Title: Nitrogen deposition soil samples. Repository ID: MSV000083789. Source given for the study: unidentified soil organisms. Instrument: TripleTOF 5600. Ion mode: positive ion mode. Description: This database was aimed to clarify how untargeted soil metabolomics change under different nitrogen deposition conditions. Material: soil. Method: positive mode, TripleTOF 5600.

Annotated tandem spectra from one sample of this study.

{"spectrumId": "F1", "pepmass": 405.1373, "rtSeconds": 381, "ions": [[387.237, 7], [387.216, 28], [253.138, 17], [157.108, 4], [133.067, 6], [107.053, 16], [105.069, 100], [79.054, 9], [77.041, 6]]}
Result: No confident match or formula.

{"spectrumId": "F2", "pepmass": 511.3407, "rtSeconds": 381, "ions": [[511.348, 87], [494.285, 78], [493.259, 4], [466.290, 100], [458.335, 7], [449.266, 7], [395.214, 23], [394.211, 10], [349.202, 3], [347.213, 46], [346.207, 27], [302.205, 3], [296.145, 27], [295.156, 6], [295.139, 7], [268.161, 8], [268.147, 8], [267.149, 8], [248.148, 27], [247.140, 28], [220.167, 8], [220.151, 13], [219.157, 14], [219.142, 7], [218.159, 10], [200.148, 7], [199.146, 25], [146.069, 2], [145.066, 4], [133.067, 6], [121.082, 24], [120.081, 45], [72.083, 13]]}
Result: Unassigned.

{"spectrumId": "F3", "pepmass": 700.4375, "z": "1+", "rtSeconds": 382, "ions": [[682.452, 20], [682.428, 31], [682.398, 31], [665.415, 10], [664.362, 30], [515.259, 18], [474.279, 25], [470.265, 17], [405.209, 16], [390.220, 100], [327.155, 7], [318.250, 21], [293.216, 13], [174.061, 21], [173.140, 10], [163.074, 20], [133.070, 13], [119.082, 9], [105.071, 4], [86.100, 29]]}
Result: Level 4: C40H54FN7O3 | [M+H]+.
Peaks:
  682.428 = C40H53FN7O2+ (loss of H2O)
  665.415 = C40H53N6O3+ (loss of H2FN)
  515.259 = C29H32FN6O2+
  318.250 = C14H32N5O3+
  293.216 = C16H26FN4+
  173.140 = C7H17N4O+
  119.082 = C4H11N2O2+

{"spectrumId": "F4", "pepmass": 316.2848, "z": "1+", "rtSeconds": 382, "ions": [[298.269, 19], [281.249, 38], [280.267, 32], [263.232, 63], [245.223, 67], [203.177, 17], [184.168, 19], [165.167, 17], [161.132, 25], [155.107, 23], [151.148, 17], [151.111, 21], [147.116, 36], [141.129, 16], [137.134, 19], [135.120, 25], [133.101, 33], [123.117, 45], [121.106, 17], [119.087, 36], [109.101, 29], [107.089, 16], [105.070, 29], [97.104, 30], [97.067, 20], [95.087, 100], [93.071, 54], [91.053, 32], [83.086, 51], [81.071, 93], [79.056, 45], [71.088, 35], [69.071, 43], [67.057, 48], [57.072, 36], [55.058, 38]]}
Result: Ion formula C18H38NO3+; adduct and structure open.
Peaks:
  281.249 = C18H33O2+ (loss of H2O + NH3)
  280.267 = C18H34NO+ (loss of 2 H2O)
  161.132 = C12H17+
  155.107 = C9H15O2+
  151.148 = C11H19+
  151.111 = C10H15O+
  147.116 = C11H15+
  141.129 = C9H17O+
  137.134 = C10H17+
  133.101 = C10H13+
  123.117 = C9H15+
  119.087 = C9H11+
  109.101 = C8H13+
  105.070 = C8H9+
  95.087 = C7H11+
  93.071 = C7H9+
  91.053 = C7H7+
  83.086 = C6H11+
  81.071 = C6H9+
  79.056 = C6H7+
  69.071 = C5H9+

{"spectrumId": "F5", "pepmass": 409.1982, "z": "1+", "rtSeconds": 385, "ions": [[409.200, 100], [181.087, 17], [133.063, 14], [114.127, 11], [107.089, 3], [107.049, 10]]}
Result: Ion formula C23H30NaO5+; adduct and structure open. This ion alone may not settle the call.
Peaks:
  409.200 = precursor
  181.087 = C10H13O3+
  133.063 = C7H10NaO+
  107.049 = C7H7O+

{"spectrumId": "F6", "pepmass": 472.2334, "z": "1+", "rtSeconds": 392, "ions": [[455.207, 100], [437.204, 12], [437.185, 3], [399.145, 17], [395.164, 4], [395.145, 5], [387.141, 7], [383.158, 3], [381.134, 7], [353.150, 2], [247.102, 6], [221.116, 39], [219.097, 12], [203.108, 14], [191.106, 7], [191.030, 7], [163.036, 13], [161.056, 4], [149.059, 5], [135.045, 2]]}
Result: C26H34NO7+; most likely C26H30O7 as [M+NH4]+. No structure assigned.
Peaks:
  455.207 = C26H31O7+ (loss of NH3)
  399.145 = C22H23O7+ (loss of C4H11N)
  387.141 = C21H23O7+ (loss of C5H11N)
  221.116 = C13H17O3+
  203.108 = C13H15O2+
  191.106 = C12H15O2+
  149.059 = C9H9O2+

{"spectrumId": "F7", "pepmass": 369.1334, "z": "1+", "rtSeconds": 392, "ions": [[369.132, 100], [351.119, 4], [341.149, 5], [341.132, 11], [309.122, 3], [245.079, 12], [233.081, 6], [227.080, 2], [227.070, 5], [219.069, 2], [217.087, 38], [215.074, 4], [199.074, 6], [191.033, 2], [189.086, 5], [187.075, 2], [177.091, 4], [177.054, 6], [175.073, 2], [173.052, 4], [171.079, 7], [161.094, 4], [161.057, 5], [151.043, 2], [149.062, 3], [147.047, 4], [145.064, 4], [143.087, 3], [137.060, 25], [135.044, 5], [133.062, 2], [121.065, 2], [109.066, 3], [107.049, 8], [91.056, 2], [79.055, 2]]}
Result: C21H21O6+; most likely C21H20O6 as [M+H]+. No structure assigned.
Peaks:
  369.132 = precursor
  233.081 = C13H13O4+
  227.070 = C14H11O3+
  217.087 = C13H13O3+
  199.074 = C13H11O2+
  191.033 = C10H7O4+
  187.075 = C12H11O2+
  177.091 = C11H13O2+
  177.054 = C10H9O3+
  171.079 = C12H11O+
  145.064 = C10H9O+
  143.087 = C11H11+
  137.060 = C8H9O2+
  135.044 = C8H7O2+
  121.065 = C8H9O+
  109.066 = C7H9O+
  107.049 = C7H7O+
  91.056 = C7H7+
  79.055 = C6H7+

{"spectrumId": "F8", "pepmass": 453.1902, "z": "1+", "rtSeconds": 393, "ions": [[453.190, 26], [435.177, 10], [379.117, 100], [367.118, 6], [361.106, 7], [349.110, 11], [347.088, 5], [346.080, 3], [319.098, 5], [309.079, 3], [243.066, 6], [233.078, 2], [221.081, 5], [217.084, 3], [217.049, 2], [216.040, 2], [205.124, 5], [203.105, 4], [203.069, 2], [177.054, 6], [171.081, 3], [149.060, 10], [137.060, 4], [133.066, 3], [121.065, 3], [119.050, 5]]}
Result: Ion formula C26H29O7+; adduct and structure open. May be an in-source fragment.
Peaks:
  453.190 = precursor
  435.177 = C26H27O6+ (loss of H2O)
  379.117 = C22H19O6+ (loss of C4H10O)
  367.118 = C21H19O6+ (loss of C5H10O)
  349.110 = C21H17O5+
  319.098 = C20H15O4+
  243.066 = C14H11O4+
  221.081 = C12H13O4+
  205.124 = C13H17O2+
  203.105 = C13H15O2+
  177.054 = C10H9O3+
  149.060 = C9H9O2+
  119.050 = C8H7O+

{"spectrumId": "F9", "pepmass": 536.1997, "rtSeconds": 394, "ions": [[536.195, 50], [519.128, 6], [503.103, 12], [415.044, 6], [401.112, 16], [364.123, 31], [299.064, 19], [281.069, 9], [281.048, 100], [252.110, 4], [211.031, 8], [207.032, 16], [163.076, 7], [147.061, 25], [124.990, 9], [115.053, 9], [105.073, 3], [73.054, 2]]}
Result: Not annotated.

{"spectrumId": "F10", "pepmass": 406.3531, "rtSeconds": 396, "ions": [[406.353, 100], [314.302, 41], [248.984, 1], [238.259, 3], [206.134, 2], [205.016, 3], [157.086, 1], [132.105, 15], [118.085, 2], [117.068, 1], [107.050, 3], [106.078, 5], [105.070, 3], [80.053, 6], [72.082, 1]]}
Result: Unknown.

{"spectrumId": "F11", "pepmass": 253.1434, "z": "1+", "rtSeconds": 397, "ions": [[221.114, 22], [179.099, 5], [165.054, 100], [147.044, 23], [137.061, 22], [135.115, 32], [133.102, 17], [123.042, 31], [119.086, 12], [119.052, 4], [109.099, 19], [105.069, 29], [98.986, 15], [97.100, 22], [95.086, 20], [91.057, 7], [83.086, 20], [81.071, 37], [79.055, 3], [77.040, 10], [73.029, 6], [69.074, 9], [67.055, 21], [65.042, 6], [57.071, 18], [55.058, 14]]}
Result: C14H21O4+; most likely C14H20O4 as [M+H]+. No structure assigned.
Peaks:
  165.054 = C9H9O3+ (loss of C5H12O)
  137.061 = C8H9O2+
  135.115 = C10H15+
  133.102 = C10H13+
  119.086 = C9H11+
  105.069 = C8H9+
  97.100 = C7H13+
  95.086 = C7H11+
  83.086 = C6H11+
  81.071 = C6H9+
  77.040 = C6H5+
  73.029 = C3H5O2+
  67.055 = C5H7+
  57.071 = C4H9+

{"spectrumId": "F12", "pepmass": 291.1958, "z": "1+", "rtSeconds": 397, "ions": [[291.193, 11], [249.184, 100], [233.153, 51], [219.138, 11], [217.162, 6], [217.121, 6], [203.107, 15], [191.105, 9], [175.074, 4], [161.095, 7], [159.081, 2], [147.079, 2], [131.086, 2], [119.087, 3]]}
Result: Ion formula C18H27O3+; adduct and structure open.
Peaks:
  291.193 = precursor
  249.184 = C16H25O2+ (loss of C2H2O)
  233.153 = C15H21O2+ (loss of C3H6O)
  219.138 = C14H19O2+ (loss of C4H8O)
  217.121 = C14H17O2+ (loss of C4H10O)
  203.107 = C13H15O2+ (loss of C5H12O)
Ranked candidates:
  0.08 COC(=O)CC(O)c1cc(C(C)(C)C)c(O)c(C(C)(C)C)c1 as [M+H-H2O]+
  0.05 1-(3,5-ditert-butyl-4-hydroxyphenyl)butane-1,3-dione, CC(=O)CC(=O)c1cc(C(C)(C)C)c(O)c(C(C)(C)C)c1 as [M+H]+
  0.87 other

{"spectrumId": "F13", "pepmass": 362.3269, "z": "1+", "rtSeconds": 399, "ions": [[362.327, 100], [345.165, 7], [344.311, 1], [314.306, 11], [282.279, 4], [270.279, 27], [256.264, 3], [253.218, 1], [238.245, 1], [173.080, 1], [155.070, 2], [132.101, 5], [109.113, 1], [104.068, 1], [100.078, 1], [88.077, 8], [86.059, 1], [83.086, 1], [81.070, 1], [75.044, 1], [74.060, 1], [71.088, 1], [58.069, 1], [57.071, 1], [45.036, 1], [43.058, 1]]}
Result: Ion formula C20H44NO4+; adduct and structure open.
Peaks:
  362.327 = precursor
  314.306 = C19H40NO2+ (loss of CH4O2)
  282.279 = C18H36NO+ (loss of C2H8O3)
  270.279 = C17H36NO+ (loss of C3H8O3)
  256.264 = C16H34NO+
  132.101 = C6H14NO2+
  88.077 = C4H10NO+
  74.060 = C3H8NO+
Ranked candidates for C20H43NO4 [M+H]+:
  0.23 3-[2,3-dihydroxypropyl(tetradecyl)amino]propane-1,2-diol, CCCCCCCCCCCCCCN(CC(O)CO)CC(O)CO
  0.77 other

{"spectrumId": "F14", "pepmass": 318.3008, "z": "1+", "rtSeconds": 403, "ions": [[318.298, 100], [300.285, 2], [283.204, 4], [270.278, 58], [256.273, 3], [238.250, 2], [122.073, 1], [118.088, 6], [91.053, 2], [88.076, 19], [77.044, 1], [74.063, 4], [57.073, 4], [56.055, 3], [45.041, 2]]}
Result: Ion formula C18H40NO3+; adduct and structure open.
Peaks:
  318.298 = precursor
  270.278 = C17H36NO+ (loss of CH4O2)
  118.088 = C5H12NO2+
  88.076 = C4H10NO+
Ranked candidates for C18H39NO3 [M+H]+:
  0.27 N,N-bis(2-hydroxyethyl)tetradecan-1-amine oxide, CCCCCCCCCCCCCC[N+]([O-])(CCO)CCO
  0.73 other

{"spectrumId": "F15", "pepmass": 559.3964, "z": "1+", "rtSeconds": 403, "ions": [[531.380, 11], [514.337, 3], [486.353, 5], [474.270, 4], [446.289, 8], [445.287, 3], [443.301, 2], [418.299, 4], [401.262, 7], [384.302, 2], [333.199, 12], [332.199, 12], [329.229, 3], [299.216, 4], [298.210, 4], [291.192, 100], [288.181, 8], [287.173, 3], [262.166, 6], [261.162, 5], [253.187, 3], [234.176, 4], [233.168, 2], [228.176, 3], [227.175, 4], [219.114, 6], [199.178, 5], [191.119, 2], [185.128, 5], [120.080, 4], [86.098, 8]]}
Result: Ion formula C32H56NaO6+; adduct and structure open. This ion alone may not settle the call.
Peaks:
  291.192 = C16H28NaO3+

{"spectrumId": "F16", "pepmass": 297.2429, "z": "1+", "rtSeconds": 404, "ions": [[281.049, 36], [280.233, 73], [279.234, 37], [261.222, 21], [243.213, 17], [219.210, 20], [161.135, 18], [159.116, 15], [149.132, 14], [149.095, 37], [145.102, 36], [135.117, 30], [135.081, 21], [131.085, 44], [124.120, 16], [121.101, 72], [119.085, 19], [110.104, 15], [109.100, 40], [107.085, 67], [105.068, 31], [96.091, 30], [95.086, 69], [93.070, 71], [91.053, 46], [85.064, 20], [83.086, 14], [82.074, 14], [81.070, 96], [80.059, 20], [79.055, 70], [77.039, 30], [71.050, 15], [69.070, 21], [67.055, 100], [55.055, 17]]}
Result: Ion formula C18H33O3+; adduct and structure open.
Peaks:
  279.234 = C18H31O2+ (loss of H2O)
  261.222 = C18H29O+ (loss of 2 H2O)
  243.213 = C18H27+ (loss of 3 H2O)
  219.210 = C16H27+ (loss of C2H6O3)
  159.116 = C12H15+
  149.132 = C11H17+
  149.095 = C10H13O+
  145.102 = C11H13+
  135.117 = C10H15+
  135.081 = C9H11O+
  131.085 = C10H11+
  121.101 = C9H13+
  119.085 = C9H11+
  109.100 = C8H13+
  107.085 = C8H11+
  95.086 = C7H11+
  93.070 = C7H9+
  91.053 = C7H7+
  85.064 = C5H9O+
  83.086 = C6H11+
  81.070 = C6H9+
  79.055 = C6H7+
  77.039 = C6H5+
  71.050 = C4H7O+
  69.070 = C5H9+
  67.055 = C5H7+
  55.055 = C4H7+

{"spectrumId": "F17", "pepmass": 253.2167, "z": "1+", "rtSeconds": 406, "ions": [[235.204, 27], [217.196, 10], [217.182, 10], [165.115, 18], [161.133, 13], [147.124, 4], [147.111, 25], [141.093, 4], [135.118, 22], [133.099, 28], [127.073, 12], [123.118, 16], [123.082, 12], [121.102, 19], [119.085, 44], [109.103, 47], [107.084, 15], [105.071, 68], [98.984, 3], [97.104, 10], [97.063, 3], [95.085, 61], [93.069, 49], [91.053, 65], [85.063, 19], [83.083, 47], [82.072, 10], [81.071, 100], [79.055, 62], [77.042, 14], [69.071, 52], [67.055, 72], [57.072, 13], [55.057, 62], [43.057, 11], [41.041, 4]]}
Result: Ion formula C16H29O2+; adduct and structure open.
Peaks:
  217.196 = C16H25+ (loss of 2 H2O)
  135.118 = C10H15+
  123.118 = C9H15+
  123.082 = C8H11O+
  121.102 = C9H13+
  119.085 = C9H11+
  109.103 = C8H13+
  105.071 = C8H9+
  95.085 = C7H11+
  93.069 = C7H9+
  91.053 = C7H7+
  81.071 = C6H9+
  79.055 = C6H7+
  69.071 = C5H9+
  67.055 = C5H7+

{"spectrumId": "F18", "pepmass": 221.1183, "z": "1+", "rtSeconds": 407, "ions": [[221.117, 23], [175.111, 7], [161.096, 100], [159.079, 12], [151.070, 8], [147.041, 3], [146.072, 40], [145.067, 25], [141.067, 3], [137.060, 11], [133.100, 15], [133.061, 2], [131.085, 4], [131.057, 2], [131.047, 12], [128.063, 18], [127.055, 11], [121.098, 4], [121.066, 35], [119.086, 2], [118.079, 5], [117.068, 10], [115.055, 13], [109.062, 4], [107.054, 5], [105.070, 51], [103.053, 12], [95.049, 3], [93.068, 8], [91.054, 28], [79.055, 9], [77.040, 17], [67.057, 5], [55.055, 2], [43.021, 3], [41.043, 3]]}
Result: Ion formula C13H17O3+; adduct and structure open.
Peaks:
  221.117 = precursor
  175.111 = C12H15O+ (loss of CH2O2)
  161.096 = C11H13O+ (loss of C2H4O2)
  145.067 = C10H9O+ (loss of C3H8O2)
  137.060 = C8H9O2+ (loss of C5H8O)
  133.100 = C10H13+ (loss of C3H4O3)
  127.055 = C10H7+ (loss of C3H10O3)
  121.066 = C8H9O+
  115.055 = C9H7+
  105.070 = C8H9+
  103.053 = C8H7+
  91.054 = C7H7+
  79.055 = C6H7+
  77.040 = C6H5+
